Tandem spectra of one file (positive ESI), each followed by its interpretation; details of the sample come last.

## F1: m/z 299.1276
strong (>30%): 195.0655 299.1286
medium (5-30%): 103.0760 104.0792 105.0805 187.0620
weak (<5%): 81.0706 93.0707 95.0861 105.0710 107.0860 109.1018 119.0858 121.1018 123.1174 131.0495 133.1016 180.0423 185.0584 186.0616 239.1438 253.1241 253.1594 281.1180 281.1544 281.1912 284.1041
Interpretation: Fragment formulas: 195.0655 C10H11O4+, 103.0760 C5H11O2+, 81.0706 C6H9+. Ion C18H19O4+, likely [M+H]+ of C18H18O4; structure open. Retention time: 308 s.

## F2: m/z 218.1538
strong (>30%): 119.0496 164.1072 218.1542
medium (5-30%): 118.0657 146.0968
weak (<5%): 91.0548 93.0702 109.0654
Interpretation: Peaks explained: 164.1072 C10H14NO+, 146.0968 C10H12N+, 119.0496 C8H7O+, 118.0657 C8H8N+. Ion C14H20NO+, likely [M+H]+ of C14H19NO; structure open. Likely class: Benzene and substituted derivatives. Retention time: 314 s.

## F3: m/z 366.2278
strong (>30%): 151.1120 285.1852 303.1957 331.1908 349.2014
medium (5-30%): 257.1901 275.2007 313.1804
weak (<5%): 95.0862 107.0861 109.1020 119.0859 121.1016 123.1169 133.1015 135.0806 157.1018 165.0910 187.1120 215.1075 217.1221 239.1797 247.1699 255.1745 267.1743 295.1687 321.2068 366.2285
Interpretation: Ion C20H32NO5+, likely [M+NH4]+ of C20H28O5; structure open. Likely class: Prenol lipids. Retention time: 321 s.

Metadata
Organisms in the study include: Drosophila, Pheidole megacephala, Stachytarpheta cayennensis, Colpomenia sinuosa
MS platform: Q Exactive
Method: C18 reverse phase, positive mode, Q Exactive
Material: seawater dissolved organic matter
Extract: methanol (100%)
Latitude and longitude as deposited: 21.59 N, 157.96 W
Project: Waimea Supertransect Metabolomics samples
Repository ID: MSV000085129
